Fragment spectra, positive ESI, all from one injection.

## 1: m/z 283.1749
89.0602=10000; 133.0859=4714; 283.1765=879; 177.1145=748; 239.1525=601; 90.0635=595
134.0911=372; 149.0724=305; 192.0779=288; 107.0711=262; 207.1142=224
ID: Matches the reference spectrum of Hexaethylene glycol. Formula C12H26O7, ion [M+H]+, structure OCCOCCOCCOCCOCCOCCO. Isomers are not excluded. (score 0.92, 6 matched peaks). RT 1.6 min.
Peaks: 89.0602: C4H9O2+ (piece *CCOCCO); 283.1765: C12H27O7+ (precursor)

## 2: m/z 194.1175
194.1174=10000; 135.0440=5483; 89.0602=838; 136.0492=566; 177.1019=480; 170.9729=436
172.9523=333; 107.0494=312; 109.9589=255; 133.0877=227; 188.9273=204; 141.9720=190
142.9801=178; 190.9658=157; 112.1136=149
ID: The ion is C11H16NO2+. Confidence 0.99. RT 1.4 min.
Peaks: 107.0494: C7H7O+; 135.0440: C8H7O2+; 194.1174: C11H16NO2+ (precursor)

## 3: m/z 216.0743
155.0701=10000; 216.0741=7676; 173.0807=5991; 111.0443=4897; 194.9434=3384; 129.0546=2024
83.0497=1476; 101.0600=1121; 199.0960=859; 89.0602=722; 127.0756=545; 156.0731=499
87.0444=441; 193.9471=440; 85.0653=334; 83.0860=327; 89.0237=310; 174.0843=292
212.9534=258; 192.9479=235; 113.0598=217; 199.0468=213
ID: The ion is C9H11N3NaO2+. Another ion of the same compound would help confirm this. Confidence 0.91. RT 1.1 min.
Peaks: 83.0497: C5H7O+; 87.0444: C4H7O2+; 101.0600: C5H9O2+; 111.0443: C6H7O2+; 127.0756: C7H11O2+; 216.0741: C9H11N3NaO2+ (precursor)

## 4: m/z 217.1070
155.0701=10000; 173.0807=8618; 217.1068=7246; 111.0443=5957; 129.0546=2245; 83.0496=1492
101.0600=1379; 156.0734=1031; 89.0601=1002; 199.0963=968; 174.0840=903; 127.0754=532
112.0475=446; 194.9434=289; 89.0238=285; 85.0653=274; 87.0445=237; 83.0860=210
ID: The ion is C10H17O5+. Confidence 0.99. RT 1.8 min.
Peaks: 83.0496: C5H7O+; 89.0601: C4H9O2+; 101.0600: C5H9O2+; 111.0443: C6H7O2+; 127.0754: C7H11O2+; 129.0546: C6H9O3+; 199.0963: C10H15O4+; 217.1068: C10H17O5+ (precursor)

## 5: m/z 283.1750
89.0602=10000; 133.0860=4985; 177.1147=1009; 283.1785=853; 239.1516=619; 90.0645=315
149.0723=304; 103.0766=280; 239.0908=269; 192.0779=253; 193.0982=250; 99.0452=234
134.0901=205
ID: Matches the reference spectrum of Hexaethylene glycol. Formula C12H26O7, ion [M+H]+, structure OCCOCCOCCOCCOCCOCCO. A positional isomer or stereoisomer could give the same spectrum. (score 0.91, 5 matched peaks). RT 1.5 min.
Peaks: 89.0602: C4H9O2+ (piece *CCOCCO); 283.1785: C12H27O7+ (precursor)

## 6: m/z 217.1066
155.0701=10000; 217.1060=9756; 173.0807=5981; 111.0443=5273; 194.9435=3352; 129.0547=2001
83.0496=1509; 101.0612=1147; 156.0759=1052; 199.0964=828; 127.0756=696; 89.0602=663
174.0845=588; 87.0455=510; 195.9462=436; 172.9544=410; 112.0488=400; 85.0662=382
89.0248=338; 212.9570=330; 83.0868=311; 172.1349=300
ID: The ion is C10H17O5+. Confidence 0.99. RT 1.0 min.
Peaks: 83.0496: C5H7O+; 87.0455: C4H7O2+; 89.0602: C4H9O2+; 101.0612: C5H9O2+; 111.0443: C6H7O2+; 127.0756: C7H11O2+; 129.0547: C6H9O3+; 199.0964: C10H15O4+; 217.1060: C10H17O5+ (precursor)

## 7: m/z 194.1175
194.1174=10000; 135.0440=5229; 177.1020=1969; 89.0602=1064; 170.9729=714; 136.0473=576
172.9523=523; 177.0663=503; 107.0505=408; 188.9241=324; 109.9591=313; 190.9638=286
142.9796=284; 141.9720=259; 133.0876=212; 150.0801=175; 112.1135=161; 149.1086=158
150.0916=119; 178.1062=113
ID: The ion is C11H16NO2+. Confidence 0.98. RT 1.3 min.
Peaks: 107.0505: C7H7O+; 135.0440: C8H7O2+; 194.1174: C11H16NO2+ (precursor)

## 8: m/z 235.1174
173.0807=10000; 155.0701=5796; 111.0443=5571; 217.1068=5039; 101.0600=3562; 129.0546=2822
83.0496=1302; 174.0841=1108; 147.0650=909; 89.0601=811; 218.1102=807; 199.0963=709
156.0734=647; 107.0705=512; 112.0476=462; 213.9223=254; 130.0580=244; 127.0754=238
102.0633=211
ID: C10H19O6+; most likely C10H18O6 as [M+H]+. No structure assigned. Likely class: Hydroxy acids and derivatives. Confidence 1.00. RT 1.9 min.
Peaks: 83.0496: C5H7O+; 89.0601: C4H9O2+; 101.0600: C5H9O2+; 107.0705: C4H11O3+; 111.0443: C6H7O2+; 129.0546: C6H9O3+; 147.0650: C6H11O4+; 199.0963: C10H15O4+; 217.1068: C10H17O5+
Ranked candidates for C10H18O6 [M+H]+: 6-[2-(2-hydroxyethoxy)ethoxy]-6-oxohexanoic acid, O=C(O)CCCCC(=O)OCCOCCO 0.52; bis(2-hydroxyethyl) hexanedioate, O=C(CCCCC(=O)OCCO)OCCO 0.18; other 0.30

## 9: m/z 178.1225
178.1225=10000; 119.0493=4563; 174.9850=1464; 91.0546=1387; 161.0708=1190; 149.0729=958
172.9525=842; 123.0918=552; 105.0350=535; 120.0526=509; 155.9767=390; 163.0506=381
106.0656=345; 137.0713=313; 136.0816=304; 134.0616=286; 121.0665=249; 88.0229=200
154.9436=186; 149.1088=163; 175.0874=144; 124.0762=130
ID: The ion is C11H16NO+. Confidence 1.00. RT 1.6 min.
Peaks: 91.0546: C7H7+; 105.0350: C7H5O+; 106.0656: C7H8N+; 119.0493: C8H7O+; 134.0616: C8H8NO+; 178.1225: C11H16NO+ (precursor)

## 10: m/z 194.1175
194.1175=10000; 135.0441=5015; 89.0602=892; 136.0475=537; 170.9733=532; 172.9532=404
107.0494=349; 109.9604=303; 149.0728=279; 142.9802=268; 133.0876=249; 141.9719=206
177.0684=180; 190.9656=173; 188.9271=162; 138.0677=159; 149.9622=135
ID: The ion is C11H16NO2+. Confidence 0.99. RT 1.6 min.
Peaks: 107.0494: C7H7O+; 135.0441: C8H7O2+; 194.1175: C11H16NO2+ (precursor)

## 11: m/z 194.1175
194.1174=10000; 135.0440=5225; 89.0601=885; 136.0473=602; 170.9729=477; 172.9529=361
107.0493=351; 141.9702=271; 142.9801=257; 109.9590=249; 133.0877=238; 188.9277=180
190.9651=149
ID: The ion is C11H16NO2+. Confidence 0.99. RT 1.5 min.
Peaks: 107.0493: C7H7O+; 135.0440: C8H7O2+; 194.1174: C11H16NO2+ (precursor)

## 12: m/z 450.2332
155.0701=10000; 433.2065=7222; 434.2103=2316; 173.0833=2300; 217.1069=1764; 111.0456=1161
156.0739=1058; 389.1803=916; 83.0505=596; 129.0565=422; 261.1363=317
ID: The ion is C20H36NO10+. Confidence 0.99. RT 1.4 min.
Peaks: 83.0505: C5H7O+; 111.0456: C6H7O2+; 217.1069: C10H17O5+; 389.1803: C18H29O9+; 433.2065: C20H33O10+

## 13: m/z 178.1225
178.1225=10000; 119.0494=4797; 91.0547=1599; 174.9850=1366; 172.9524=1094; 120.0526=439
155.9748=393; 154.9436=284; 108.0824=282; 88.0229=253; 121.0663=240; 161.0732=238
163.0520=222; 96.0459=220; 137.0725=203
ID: The ion is C11H16NO+. Confidence 1.00. RT 1.4 min.
Peaks: 91.0547: C7H7+; 96.0459: C5H6NO+; 108.0824: C7H10N+; 119.0494: C8H7O+; 121.0663: C8H9O+; 178.1225: C11H16NO+ (precursor)

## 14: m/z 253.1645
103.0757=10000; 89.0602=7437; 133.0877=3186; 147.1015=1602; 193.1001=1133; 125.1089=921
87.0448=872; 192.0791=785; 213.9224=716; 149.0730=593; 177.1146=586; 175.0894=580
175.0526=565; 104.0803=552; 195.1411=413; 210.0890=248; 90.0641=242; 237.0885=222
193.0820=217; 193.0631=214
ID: C11H25O6+; most likely C11H24O6 as [M+H]+. No structure assigned. Confidence 0.99. RT 1.7 min.
Peaks: 87.0448: C4H7O2+; 89.0602: C4H9O2+; 103.0757: C5H11O2+; 147.1015: C7H15O3+
Ranked candidates for C11H24O6 [M+H]+: 2,5,8,11,14-Pentaoxahexadecan-16-ol, COCCOCCOCCOCCOCCO 0.19; other 0.81

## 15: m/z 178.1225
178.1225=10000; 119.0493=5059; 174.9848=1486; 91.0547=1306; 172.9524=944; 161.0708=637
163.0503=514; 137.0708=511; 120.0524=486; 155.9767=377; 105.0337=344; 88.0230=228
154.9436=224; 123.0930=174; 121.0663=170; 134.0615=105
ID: The ion is C11H16NO+. Confidence 1.00. RT 1.5 min.
Peaks: 91.0547: C7H7+; 105.0337: C7H5O+; 119.0493: C8H7O+; 178.1225: C11H16NO+ (precursor)

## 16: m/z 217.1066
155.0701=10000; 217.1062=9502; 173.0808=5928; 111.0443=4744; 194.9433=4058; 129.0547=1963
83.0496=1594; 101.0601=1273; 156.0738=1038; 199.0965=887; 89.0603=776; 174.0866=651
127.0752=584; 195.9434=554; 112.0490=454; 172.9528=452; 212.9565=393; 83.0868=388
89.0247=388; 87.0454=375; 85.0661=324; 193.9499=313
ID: The ion is C10H17O5+. May be an in-source fragment. Confidence 0.99. RT 1.1 min.
Peaks: 83.0496: C5H7O+; 89.0603: C4H9O2+; 101.0601: C5H9O2+; 111.0443: C6H7O2+; 127.0752: C7H11O2+; 129.0547: C6H9O3+; 199.0965: C10H15O4+; 217.1062: C10H17O5+ (precursor)

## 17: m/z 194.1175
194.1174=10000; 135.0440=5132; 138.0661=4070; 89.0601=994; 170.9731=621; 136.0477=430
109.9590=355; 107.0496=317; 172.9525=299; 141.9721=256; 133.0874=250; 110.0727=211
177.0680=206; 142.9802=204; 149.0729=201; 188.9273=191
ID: The ion is C11H16NO2+. Confidence 0.99. RT 1.7 min.
Peaks: 107.0496: C7H7O+; 135.0440: C8H7O2+; 194.1174: C11H16NO2+ (precursor)

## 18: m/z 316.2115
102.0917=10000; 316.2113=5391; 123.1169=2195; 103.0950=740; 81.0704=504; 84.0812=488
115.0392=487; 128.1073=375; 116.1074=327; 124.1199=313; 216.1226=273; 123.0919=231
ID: C16H30NO5+; most likely C16H29NO5 as [M+H]+. No structure assigned. Likely class: Fatty Acyls. Confidence 0.92. RT 1.6 min.
Peaks: 81.0704: C6H9+; 84.0812: C5H10N+; 102.0917: C5H12NO+; 115.0392: C5H7O3+; 123.1169: C9H15+; 316.2113: C16H30NO5+ (precursor)
Ranked candidates for C16H29NO5 [M+H]+: COC(=O)CCC(=O)OCCN1C(C)(C)CC(O)CC1(C)C 0.11; CC1(C)CC(OC(=O)CCCC(=O)O)CC(C)(C)N1CCO (in silico) 0.03; COC(=O)CCC(=O)OC1CC(C)(C)N(CCO)C(C)(C)C1 (in silico) 0.03; other 0.83

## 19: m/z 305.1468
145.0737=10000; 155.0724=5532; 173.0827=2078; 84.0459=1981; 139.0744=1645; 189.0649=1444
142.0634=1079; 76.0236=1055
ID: Unknown. RT 1.8 min.

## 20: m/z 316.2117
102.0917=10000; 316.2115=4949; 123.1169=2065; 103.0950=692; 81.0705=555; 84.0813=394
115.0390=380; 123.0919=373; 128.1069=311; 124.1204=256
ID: C16H30NO5+; most likely C16H29NO5 as [M+H]+. No structure assigned. Confidence 0.92. RT 1.7 min.
Peaks: 81.0705: C6H9+; 102.0917: C5H12NO+; 123.1169: C9H15+; 316.2115: C16H30NO5+ (precursor)
Ranked candidates for C16H29NO5 [M+H]+: COC(=O)CCC(=O)OCCN1C(C)(C)CC(O)CC1(C)C 0.11; CC1(C)CC(OC(=O)CCCC(=O)O)CC(C)(C)N1CCO (in silico) 0.03; COC(=O)CCC(=O)OC1CC(C)(C)N(CCO)C(C)(C)C1 (in silico) 0.03; other 0.83

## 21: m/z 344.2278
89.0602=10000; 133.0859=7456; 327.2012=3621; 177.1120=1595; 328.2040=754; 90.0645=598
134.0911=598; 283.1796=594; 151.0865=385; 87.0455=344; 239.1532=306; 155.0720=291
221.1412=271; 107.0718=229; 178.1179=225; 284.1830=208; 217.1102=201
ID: [M+NH4]+ of C14H30O8: heptaethylene glycol, OCCOCCOCCOCCOCCOCCOCCO. Likely class: Organooxygen compounds. Confidence 0.96. RT 1.8 min.
Peaks: 89.0602: C4H9O2+ (piece *CCOCCO); 177.1120: C8H17O4+ (piece *CCOCCOCCOCCO); 327.2012: C14H31O8+
Ranked candidates for C14H30O8 [M+NH4]+: heptaethylene glycol, OCCOCCOCCOCCOCCOCCOCCO 0.96; other 0.04

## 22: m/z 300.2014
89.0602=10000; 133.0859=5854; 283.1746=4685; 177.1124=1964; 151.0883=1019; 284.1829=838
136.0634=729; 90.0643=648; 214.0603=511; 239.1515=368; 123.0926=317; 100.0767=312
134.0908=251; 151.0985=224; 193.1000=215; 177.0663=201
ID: [M+NH4]+ of C12H26O7: Hexaethylene glycol, OCCOCCOCCOCCOCCOCCO. Confidence 0.92. RT 1.5 min.
Peaks: 89.0602: C4H9O2+ (piece *CCOCCO); 283.1746: C12H27O7+
Ranked candidates for C12H26O7 [M+NH4]+: Hexaethylene glycol, OCCOCCOCCOCCOCCOCCO 0.92; other 0.08

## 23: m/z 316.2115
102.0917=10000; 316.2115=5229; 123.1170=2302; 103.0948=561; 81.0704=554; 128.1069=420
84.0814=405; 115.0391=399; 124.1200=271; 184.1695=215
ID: C16H30NO5+; most likely C16H29NO5 as [M+H]+. No structure assigned. Likely class: Fatty Acyls. Confidence 0.92. RT 1.9 min.
Peaks: 81.0704: C6H9+; 84.0814: C5H10N+; 102.0917: C5H12NO+; 123.1170: C9H15+; 128.1069: C7H14NO+; 316.2115: C16H30NO5+ (precursor)
Ranked candidates for C16H29NO5 [M+H]+: COC(=O)CCC(=O)OCCN1C(C)(C)CC(O)CC1(C)C 0.11; CC1(C)CC(OC(=O)CCCC(=O)O)CC(C)(C)N1CCO (in silico) 0.03; COC(=O)CCC(=O)OC1CC(C)(C)N(CCO)C(C)(C)C1 (in silico) 0.03; other 0.83

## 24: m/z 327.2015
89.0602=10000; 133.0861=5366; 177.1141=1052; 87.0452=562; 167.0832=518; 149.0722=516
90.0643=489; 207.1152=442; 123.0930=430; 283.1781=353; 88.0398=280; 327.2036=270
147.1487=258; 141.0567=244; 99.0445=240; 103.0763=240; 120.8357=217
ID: [M+H]+ of C14H30O8: heptaethylene glycol, OCCOCCOCCOCCOCCOCCOCCO. Confidence 0.96. RT 1.8 min.
Peaks: 87.0452: C4H7O2+; 89.0602: C4H9O2+ (piece *CCOCCO); 327.2036: C14H31O8+ (precursor)
Ranked candidates for C14H30O8 [M+H]+: heptaethylene glycol, OCCOCCOCCOCCOCCOCCOCCO 0.96; other 0.04

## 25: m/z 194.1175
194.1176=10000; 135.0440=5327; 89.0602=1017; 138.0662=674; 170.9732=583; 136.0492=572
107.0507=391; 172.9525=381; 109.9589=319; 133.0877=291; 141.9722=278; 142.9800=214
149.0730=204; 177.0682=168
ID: The ion is C11H16NO2+. Confidence 0.99. RT 1.8 min.
Peaks: 107.0507: C7H7O+; 135.0440: C8H7O2+; 194.1176: C11H16NO2+ (precursor)

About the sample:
Organism or sample type: Homo sapiens
Mass spectrometer: Q Exactive
Preparation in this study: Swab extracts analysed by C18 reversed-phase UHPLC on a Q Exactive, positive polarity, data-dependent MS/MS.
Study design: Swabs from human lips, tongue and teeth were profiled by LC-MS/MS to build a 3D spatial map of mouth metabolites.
Method: C18 RP-UHPLC, Q Exactive, positive mode
Material: mouth swab
Data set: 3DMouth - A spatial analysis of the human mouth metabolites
Tags: Human, Swab, Mouth, Teeth
